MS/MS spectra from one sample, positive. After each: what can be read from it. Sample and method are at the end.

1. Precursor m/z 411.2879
67.0542 | 0.14 C5H7+
85.0646 | 0.65 C5H9O+
113.0594 | 0.39 C6H9O2+
145.1008 | 0.09 C11H13+
159.1164 | 0.12 C12H15+
199.1477 | 0.09 C15H19+
251.1787 | 0.15 C19H23+
269.1893 | 1.00 C19H25O+
270.1927 | 0.13
281.2251 | 0.06 C21H29+
297.2203 | 0.12 C21H29O+
299.2360 | 0.09 C21H31O+
393.2776 | 0.14 C27H37O2+ (loss of H2O)
411.2877 | 0.27 C27H39O3+ precursor
The ion is C27H39O3+. Likely class: Steroids and steroid derivatives. It comes off at 5.8 min.

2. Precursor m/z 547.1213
201.0541 | 0.08 C12H9O3+
203.0698 | 0.19 C12H11O3+
219.0646 | 0.16 C12H11O4+
231.0646 | 0.40 C13H11O4+
243.0645 | 0.87 C14H11O4+
247.0594 | 0.27 C13H11O5+
257.0438 | 0.24 C14H9O5+
259.0595 | 0.18 C14H11O5+
271.0594 | 0.38 C15H11O5+
272.0671 | 0.81 C15H12O5+•
273.0748 | 1.00 C15H13O5+
275.0544 | 0.11 C14H11O6+
482.1223 | 0.10
529.1124 | 0.27 C29H21O10+ (loss of H2O)
C29H23O11+; most likely C29H22O11 as [M+H]+. No structure assigned. It comes off at 5.8 min.

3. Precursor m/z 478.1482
255.0649 | 0.08 C15H11O4+
336.2605 | 0.07
392.0653 | 0.07
396.0849 | 0.28 C24H14NO5+ (loss of C2H10O3)
400.1169 | 0.16 C24H18NO5+ (loss of C2H6O3)
410.1009 | 0.69 C25H16NO5+ (loss of CH8O3)
411.1071 | 0.24
428.1115 | 0.79 C25H18NO6+ (loss of CH6O2)
429.1169 | 0.26
442.1272 | 0.22 C26H20NO6+ (loss of 2 H2O)
446.1217 | 0.08 C25H20NO7+ (loss of CH4O)
460.1377 | 0.78 C26H22NO7+ (loss of H2O)
461.1409 | 0.14
478.1483 | 1.00 C26H24NO8+ precursor
The ion is C26H24NO8+. It comes off at 5.8 min.

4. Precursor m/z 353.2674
67.0542 | 0.78 C5H7+
79.0541 | 0.20 C6H7+
81.0697 | 1.00 C6H9+
93.0697 | 0.37 C7H9+
95.0853 | 0.80 C7H11+
107.0853 | 0.31 C8H11+
109.1010 | 0.46 C8H13+
121.1009 | 0.32 C9H13+
123.1165 | 0.26 C9H15+
135.1165 | 0.29 C10H15+
149.1322 | 0.22 C11H17+
243.2102 | 0.23 C18H27+
261.2207 | 0.65 C18H29O+ (loss of C3H8O3)
353.2679 | 0.32 C21H37O4+ precursor
Lipid MG 18:3 (C21H36O4, [M+H]+); chains and positions are not fixed. It comes off at 5.8 min.

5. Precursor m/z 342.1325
60.0445 | 0.07 C2H6NO+
62.0601 | 0.07 C2H8NO+
95.0489 | 0.11 C6H7O+
109.1009 | 0.13 C8H13+
119.0853 | 0.04 C9H11+
123.0437 | 0.11 C7H7O2+
145.1008 | 0.06 C11H13+
155.0698 | 0.07 C8H11O3+
187.1477 | 0.06
189.1633 | 0.14
278.0494 | 0.08
324.1219 | 1.00 C19H18NO4+ (loss of H2O)
325.1252 | 0.11
342.1323 | 0.43 C19H20NO5+ precursor
C19H20NO5+; most likely C19H19NO5 as [M+H]+. No structure assigned. It comes off at 5.8 min.

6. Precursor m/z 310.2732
60.0445 | 0.19 C2H6NO+
67.0542 | 0.16 C5H7+
81.0697 | 1.00 C6H9+
86.0598 | 0.54 C4H8NO+
93.0697 | 0.15 C7H9+
95.0853 | 0.47 C7H11+
107.0852 | 0.13 C8H11+
109.1009 | 0.22 C8H13+
121.1009 | 0.13 C9H13+
123.1165 | 0.13 C9H15+
135.1165 | 0.12 C10H15+
145.1008 | 0.13 C11H13+
179.1790 | 0.14 C13H23+
292.2627 | 0.52 C19H34NO+ (loss of H2O)
The ion is C19H36NO2+. It comes off at 5.9 min.

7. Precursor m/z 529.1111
229.0489 | 0.04 C13H9O4+
243.0645 | 0.30 C14H11O4+
257.0439 | 0.06 C14H9O5+
258.0512 | 0.06 C14H10O5+•
259.0593 | 0.09 C14H11O5+
271.0594 | 0.20 C15H11O5+
272.0670 | 0.27 C15H12O5+•
455.1111 | 0.17 C27H19O7+ (loss of C2H2O3)
470.0981 | 0.05 C27H18O8+•
483.1062 | 0.14 C28H19O8+ (loss of CH2O2)
485.1216 | 0.26 C28H21O8+ (loss of CO2)
501.1168 | 0.09 C28H21O9+ (loss of CO)
511.1014 | 0.08 C29H19O9+ (loss of H2O)
529.1116 | 1.00 C29H21O10+ precursor
The ion is C29H21O10+. Co-elutes with scan 2, which gives this ion as a fragment: possibly formed in the source. It comes off at 5.9 min.

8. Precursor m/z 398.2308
84.0442 | 0.32 C4H6NO+
102.0547 | 0.28 C4H8NO2+
105.0697 | 0.27 C8H9+
152.0339 | 0.33 C7H6NO3+
159.1164 | 0.25 C12H15+
170.0443 | 0.36 C7H8NO4+
173.1321 | 0.33 C13H17+
188.0549 | 0.67
210.1120 | 0.47 C11H16NO3+
227.1788 | 0.25 C17H23+
229.1944 | 0.44 C17H25+
304.1535 | 1.00 C17H22NO4+ (loss of C7H10)
370.2365 | 0.55 C23H32NO3+ (loss of CO)
398.2312 | 0.46 C24H32NO4+ precursor
C24H32NO4+; most likely C24H31NO4 as [M+H]+. No structure assigned. It comes off at 5.9 min.
Possible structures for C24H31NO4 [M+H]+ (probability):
- Altercrasin E, CC=CC1C=C2C=CC3CC(C)CCC3C2(C)C(=O)C12C(=O)NC(C(C)O)C2=O (0.10)
- CC=CC=CC1C=CC2CC(C)C=CC2C1(C)C(O)=C1C(=O)NC(C(C)O)C1=O (in silico) (0.10)
- none of these (0.80)

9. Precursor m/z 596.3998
58.0653 | 0.18 C3H8N+
86.0598 | 0.07 C4H8NO+
100.1118 | 0.13 C6H14N+
114.0547 | 0.30 C5H8NO2+
157.0967 | 0.22 C7H13N2O2+
175.1073 | 0.70 C7H15N2O3+
182.1171 | 1.00 C10H16NO2+
213.1592 | 0.09 C11H21N2O2+
271.1644 | 0.09 C13H23N2O4+
295.2007 | 0.29 C16H27N2O3+
328.2219 | 0.05 C16H30N3O4+
469.3005 | 0.39 C23H41N4O6+
537.3018 | 0.08
596.4003 | 0.20 C30H54N5O7+ precursor
C30H54N5O7+; most likely C30H53N5O7 as [M+H]+. No structure assigned. Likely class: Peptidomimetics. It comes off at 5.9 min.

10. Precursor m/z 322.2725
60.0445 | 0.41 C2H6NO+
61.0479 | 0.11
62.0601 | 1.00 C2H8NO+
67.0542 | 0.07 C5H7+
81.0697 | 0.11 C6H9+
93.0697 | 0.06 C7H9+
95.0853 | 0.12 C7H11+
107.0852 | 0.06 C8H11+
121.1009 | 0.06 C9H13+
243.2101 | 0.06 C18H27+ (loss of C2H9NO2)
261.2206 | 0.08 C18H29O+ (loss of C2H7NO)
285.2878 | 0.08
303.2980 | 0.12
322.2736 | 0.26 C20H36NO2+ precursor
Lipid: NAE 18:3 (C20H35NO2, [M+H]+). It comes off at 5.9 min.

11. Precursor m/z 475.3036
85.0645 | 0.47 C5H9O+
113.0593 | 0.34 C6H9O2+
213.1269 | 0.15 C15H17O+
297.1840 | 0.29 C20H25O2+
327.2307 | 0.15 C22H31O2+
378.0498 | 0.24
420.0967 | 0.26
421.2722 | 0.17 C28H37O3+ (loss of 3 H2O)
434.1122 | 0.22
439.2826 | 1.00 C28H39O4+ (loss of 2 H2O)
440.2872 | 0.17
457.2935 | 0.70 C28H41O5+ (loss of H2O)
458.2971 | 0.13
475.3044 | 0.34 C28H43O6+ precursor
The ion is C28H43O6+. It comes off at 5.9 min.

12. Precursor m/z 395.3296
69.0698 | 0.26 C5H9+
71.0854 | 1.00 C5H11+
81.0697 | 0.18 C6H9+
95.0853 | 0.17 C7H11+
107.0853 | 0.14 C8H11+
121.1009 | 0.23 C9H13+
133.1010 | 0.13 C10H13+
145.1008 | 0.24 C11H13+
147.1165 | 0.23 C11H15+
159.1165 | 0.34 C12H15+
161.1320 | 0.17 C12H17+
173.1320 | 0.15 C13H17+
281.2256 | 0.35 C21H29+
395.3306 | 0.18 C28H43O+ precursor
C28H43O+; most likely C28H46O3 as [M+H-2H2O]+. No structure assigned. Likely class: Steroids and steroid derivatives. It comes off at 6.0 min.

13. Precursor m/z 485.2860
221.0777 | 0.04 C10H14NaO4+
443.2772 | 0.01 C27H39O5+ (loss of H3NaO)
467.2752 | 0.21 C27H40NaO5+ (loss of H2O)
468.2785 | 0.04
485.2859 | 1.00 C27H42NaO6+ precursor
C27H42NaO6+; most likely C27H42O6 as [M+Na]+. No structure assigned. Likely class: Steroids and steroid derivatives. It comes off at 6.0 min.
Possible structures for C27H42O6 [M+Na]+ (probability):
- 3-dehydroecdysone, CC(C(O)CCC(C)(C)O)C1CCC2(O)C3=CC(=O)C4CC(=O)C(O)CC4(C)C3CCC12C (0.15)
- Podecdysone B, CC(C)(O)CCC(O)C(C)(O)C1CC=C2C3=C(CCC21C)C1(C)CC(O)C(O)CC1C(=O)C3 (0.07)
- shidasterone, CC1(C)CCC(C(C)(O)C2CCC3(O)C4=CC(=O)C5CC(O)C(O)CC5(C)C4CCC23C)O1 (0.06)
- none of these (0.72)

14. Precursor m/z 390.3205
58.0653 | 0.11 C3H8N+
86.0598 | 0.54 C4H8NO+
88.0754 | 0.14 C4H10NO+
90.0547 | 0.12 C3H8NO2+
95.0853 | 0.09 C7H11+
102.0547 | 0.13 C4H8NO2+
123.0437 | 0.17 C7H7O2+
132.0652 | 1.00 C5H10NO3+
149.0229 | 0.27
326.3043 | 0.14 C20H40NO2+ (loss of CH2O2 + H2O)
344.3145 | 0.09 C20H42NO3+ (loss of CH2O2)
354.2988 | 0.09 C21H40NO3+ (loss of 2 H2O)
372.3096 | 0.22 C21H42NO4+ (loss of H2O)
390.3203 | 0.77 C21H44NO5+ precursor
C21H44NO5+; most likely C21H43NO5 as [M+H]+. No structure assigned. It comes off at 6.0 min.

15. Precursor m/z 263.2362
67.0542 | 0.45 C5H7+
81.0697 | 0.71 C6H9+
83.0853 | 0.16 C6H11+
93.0697 | 0.15 C7H9+
95.0853 | 0.76 C7H11+
107.0852 | 0.15 C8H11+
109.1009 | 0.53 C8H13+
121.1008 | 0.22 C9H13+
123.1165 | 0.27 C9H15+
133.1008 | 0.18 C10H13+
161.1320 | 0.15 C12H17+
165.1633 | 0.16 C12H21+ (loss of C6H10O)
245.2257 | 0.48 C18H29+ (loss of H2O)
263.2362 | 1.00 C18H31O+ precursor
The ion is C18H31O+. Likely class: Fatty Acyls. It comes off at 6.1 min.

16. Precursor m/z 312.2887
56.0496 | 0.09 C3H6N+
67.0542 | 0.10 C5H7+
69.0698 | 0.20 C5H9+
79.0540 | 0.09 C6H7+
81.0697 | 0.18 C6H9+
83.0853 | 0.13 C6H11+
86.0598 | 0.72 C4H8NO+
95.0853 | 0.22 C7H11+
97.1009 | 0.10 C7H13+
109.1009 | 0.13 C8H13+
264.2679 | 0.11 C18H34N+ (loss of CH4O2)
276.2677 | 0.09 C19H34N+ (loss of 2 H2O)
294.2782 | 1.00 C19H36NO+ (loss of H2O)
295.2816 | 0.11
The ion is C19H38NO2+. It comes off at 6.1 min.

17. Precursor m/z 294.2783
67.0541 | 0.10 C5H7+
68.0494 | 0.08 C4H6N+
69.0698 | 0.18 C5H9+
81.0696 | 0.18 C6H9+
83.0852 | 0.13 C6H11+
86.0597 | 0.79 C4H8NO+
95.0852 | 0.23 C7H11+
97.1009 | 0.09 C7H13+
105.0696 | 0.08 C8H9+
109.1008 | 0.13 C8H13+
133.1008 | 0.08 C10H13+
264.2677 | 0.11 C18H34N+ (loss of CH2O)
276.2676 | 0.09 C19H34N+ (loss of H2O)
294.2781 | 1.00 C19H36NO+ precursor
The ion is C19H36NO+. May be an in-source fragment of scan 16. It comes off at 6.1 min.

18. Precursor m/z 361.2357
95.0853 | 0.33 C7H11+
109.1009 | 0.85 C8H13+
111.0438 | 0.32 C6H7O2+
119.0852 | 0.36 C9H11+
121.1008 | 0.33 C9H13+
123.0437 | 0.55 C7H7O2+
145.1007 | 0.39 C11H13+
187.1476 | 0.35 C14H19+
189.1633 | 1.00 C14H21+
201.1269 | 0.43 C14H17O+
275.1423 | 0.61
283.2048 | 0.35 C20H27O+ (loss of C2H6O3)
293.1892 | 0.33 C21H25O+ (loss of CH8O3)
311.1996 | 0.57 C21H27O2+ (loss of CH6O2)
The ion is C22H33O4+. Likely class: Prenol lipids. It comes off at 6.1 min.

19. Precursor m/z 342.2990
60.0445 | 1.00 C2H6NO+
62.0601 | 0.04 C2H8NO+
67.0542 | 0.07 C5H7+
69.0698 | 0.05 C5H9+
81.0697 | 0.10 C6H9+
83.0853 | 0.05 C6H11+
88.0754 | 0.93 C4H10NO+
95.0852 | 0.11 C7H11+
109.1009 | 0.07 C8H13+
280.2626 | 0.31 C18H34NO+ (loss of C2H6O2)
298.2730 | 0.32 C18H36NO2+ (loss of C2H4O)
324.2883 | 0.05 C20H38NO2+ (loss of H2O)
342.2992 | 0.48 C20H40NO3+ precursor
Tentative composition C20H40NO3+. It comes off at 6.1 min.

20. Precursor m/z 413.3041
67.0542 | 0.17 C5H7+
85.0646 | 0.60 C5H9O+
113.0594 | 0.34 C6H9O2+
143.0853 | 0.15 C11H11+
145.1008 | 0.13 C11H13+
159.1163 | 0.14 C12H15+
173.1319 | 0.15 C13H17+
214.1067 | 0.15
253.1944 | 1.00 C19H25+
254.1978 | 0.13
270.1927 | 0.15
271.2049 | 0.72 C19H27O+
395.2934 | 0.19 C27H39O2+ (loss of H2O)
413.3036 | 0.51 C27H41O3+ precursor
The ion is C27H41O3+. It comes off at 6.1 min.

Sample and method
Sample origin: Alternaria
Mass spectrometer: Q Exactive
Study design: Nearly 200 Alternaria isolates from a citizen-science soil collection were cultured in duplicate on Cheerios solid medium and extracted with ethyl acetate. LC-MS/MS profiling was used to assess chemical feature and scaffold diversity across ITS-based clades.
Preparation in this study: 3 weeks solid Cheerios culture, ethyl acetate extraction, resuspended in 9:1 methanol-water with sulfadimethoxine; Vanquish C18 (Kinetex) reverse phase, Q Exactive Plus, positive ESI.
Time: 3 weeks
Material: fungal culture extract
Method: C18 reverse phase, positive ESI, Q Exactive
Extract: ethyl acetate
Title: Chemical and Genetic Fungal Diversity
